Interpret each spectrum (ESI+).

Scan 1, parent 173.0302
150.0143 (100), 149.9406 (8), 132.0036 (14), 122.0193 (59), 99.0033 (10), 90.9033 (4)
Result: Unassigned. Observed at 0.6 min.

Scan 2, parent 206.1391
206.1388 (100, precursor), 188.1282 (23, C9H18NO3+ (H2O lost)), 170.0813 (12), 132.1020 (72, C6H14NO2+ (C3H6O2 lost)), 128.0707 (14, C6H10NO2+ (C3H10O2 lost)), 126.0914 (25, C7H12NO+ (C2H8O3 lost)), 118.0863 (53, C5H12NO2+ (C4H8O2 lost)), 112.0757 (12, C6H10NO+ (C3H10O3 lost)), 99.0441 (13, C5H7O2+ (C4H13NO2 lost)), 88.0758 (55, C4H10NO+ (C5H10O3 lost))
Result: The ion is C9H20NO4+. Observed at 0.7 min.

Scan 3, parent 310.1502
310.1498 (100, precursor), 292.1391 (71, C12H22NO7+ (H2O lost)), 278.1245 (7, C11H20NO7+ (CH4O lost)), 274.1280 (18, C12H20NO6+ (2 H2O lost)), 260.1125 (8, C11H18NO6+ (CH6O2 lost)), 131.0703 (8, C6H11O3+ (C6H13NO5 lost)), 130.0864 (34, C6H12NO2+ (C6H12O6 lost)), 116.0706 (16, C5H10NO2+ (C7H14O6 lost)), 98.0601 (8, C5H8NO+), 87.0442 (11, C4H7O2+)
Result: C12H24NO8+; most likely C12H23NO8 as [M+H]+. No structure assigned. Observed at 0.7 min.

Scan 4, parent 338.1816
338.1831 (100, precursor), 320.1701 (19, C14H26NO7+ (H2O lost)), 174.1128 (23, C8H16NO3+ (C6H12O5 lost)), 160.0970 (13, C7H14NO3+ (C7H14O5 lost)), 132.1018 (11, C6H14NO2+), 126.0549 (7, C6H8NO2+), 118.0860 (8, C5H12NO2+), 112.0760 (7, C6H10NO+), 88.0758 (10, C4H10NO+), 86.0965 (17, C5H12N+)
Result: C14H28NO8+; most likely C14H27NO8 as [M+H]+. No structure assigned. Observed at 0.7 min.

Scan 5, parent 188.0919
188.0919 (17, precursor), 170.0812 (40, C8H12NO3+ (H2O lost)), 128.0706 (100, C6H10NO2+ (C2H4O2 lost)), 126.0550 (28, C6H8NO2+ (C2H6O2 lost)), 111.0441 (63, C6H7O2+ (C2H7NO2 lost)), 110.0602 (18, C6H8NO+ (C2H6O3 lost)), 85.0286 (15, C4H5O2+ (C4H9NO2 lost)), 84.0445 (35, C4H6NO+ (C4H8O3 lost)), 83.0493 (31, C5H7O+ (C3H7NO3 lost)), 82.0654 (12, C5H8N+ (C3H6O4 lost))
Result: The ion is C8H14NO4+. Observed at 0.8 min.

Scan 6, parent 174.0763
174.0764 (16, precursor), 156.0655 (29, C7H10NO3+ (H2O lost)), 142.0500 (17, C6H8NO3+ (CH4O lost)), 132.0656 (61, C5H10NO3+ (C2H2O lost)), 128.0706 (100, C6H10NO2+ (CH2O2 lost)), 126.0550 (36, C6H8NO2+ (CH4O2 lost)), 114.0550 (28, C5H8NO2+ (C2H4O2 lost)), 96.0444 (23, C5H6NO+ (C2H6O3 lost)), 86.0602 (18, C4H8NO+ (C3H4O3 lost)), 84.0445 (29, C4H6NO+ (C3H6O3 lost))
Result: C7H12NO4+; most likely C7H11NO4 as [M+H]+. No structure assigned. Observed at 0.9 min.

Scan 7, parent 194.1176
194.1175 (100, precursor), 170.9729 (3), 142.9784 (2), 141.9705 (2), 135.0440 (56, C8H7O2+ (C3H9N lost)), 107.0490 (5, C7H7O+ (C4H9NO lost))
Result: The ion is C11H16NO2+. Observed at 1.1 min.

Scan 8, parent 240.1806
222.1481 (5), 222.0756 (3), 195.1229 (100, C8H19O5+ (C2H7N lost)), 177.1114 (5, C8H17O4+ (C2H9NO lost)), 151.0957 (4, C6H15O4+ (C4H11NO lost)), 133.0860 (27), 107.0705 (5, C4H11O3+ (C6H15NO2 lost)), 89.0598 (58, C4H9O2+ (C6H17NO3 lost))
Result: C10H26NO5+; most likely C10H22O5 as [M+NH4]+. No structure assigned. Observed at 1.7 min.
Ranked candidates for C10H22O5 [M+NH4]+: 3,6,9,12-Tetraoxatetradecan-1-ol, CCOCCOCCOCCOCCO 43%; not listed 57%

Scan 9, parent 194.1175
194.1176 (100, precursor), 176.1070 (3, C11H14NO+ (H2O lost)), 176.0713 (2), 170.9736 (2), 147.1169 (21), 135.0441 (53, C8H7O2+ (C3H9N lost)), 107.0491 (4, C7H7O+ (C4H9NO lost))
Result: The ion is C11H16NO2+. Observed at 2.0 min.

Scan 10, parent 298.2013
298.2016 (100, precursor), 280.1904 (57, C16H26NO3+ (H2O lost)), 280.1200 (11), 193.1592 (10, C13H21O+ (C3H7NO3 lost)), 186.1125 (82, C9H16NO3+ (C7H12O lost)), 168.1019 (39, C9H14NO2+ (C7H14O2 lost)), 137.0962 (11, C9H13O+ (C7H15NO3 lost)), 126.0550 (48, C6H8NO2+ (C10H20O2 lost)), 95.0855 (9, C7H11+), 83.0857 (13, C6H11+)
Result: The ion is C16H28NO4+. Observed at 2.1 min.

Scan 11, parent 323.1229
323.1243 (100, precursor), 306.0963 (11), 305.1482 (11), 305.1129 (36, C15H17N2O5+ (H2O lost)), 287.1022 (8, C15H15N2O4+ (2 H2O lost)), 277.1188 (20, C14H17N2O4+ (CH2O2 lost)), 263.1027 (5, C13H15N2O4+ (C2H4O2 lost)), 259.1062 (9), 216.1025 (5, C13H14NO2+ (C2H5NO4 lost)), 124.0761 (5, C7H10NO+ (C8H9NO5 lost))
Result: The ion is C15H19N2O6+. Observed at 2.2 min.

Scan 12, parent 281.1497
281.1508 (100, precursor), 264.1241 (2, C14H18NO4+ (NH3 lost)), 264.0876 (2), 263.1394 (18, C14H19N2O3+ (H2O lost)), 263.1037 (4), 245.1289 (22, C14H17N2O2+ (2 H2O lost)), 236.0915 (1, C12H14NO4+ (C2H7N lost)), 235.1079 (2, C12H15N2O3+ (C2H6O lost)), 207.1134 (3, C11H15N2O2+ (C3H6O2 lost)), 176.1074 (1, C11H14NO+ (C3H7NO3 lost))
Result: The ion is C14H21N2O4+. Observed at 2.2 min.
Ranked candidates for C14H20N2O4 [M+H]+: NCCCC(NC(Cc1ccccc1)C(=O)O)C(=O)O 15%; 2,5-bis(propylamino)terephthalic acid, CCCNc1cc(C(=O)O)c(NCCC)cc1C(=O)O 9%; not listed 76%

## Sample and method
Source given for the study: environmental samples
Mass spectrometer: Q Exactive
Study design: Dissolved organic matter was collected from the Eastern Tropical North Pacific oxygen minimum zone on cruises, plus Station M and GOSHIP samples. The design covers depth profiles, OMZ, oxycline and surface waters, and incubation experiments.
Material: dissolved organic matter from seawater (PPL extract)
Extract: solid phase extraction (PPL), methanol
Method: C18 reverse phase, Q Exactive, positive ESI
Title: Lab ETNP 2017 and 2018
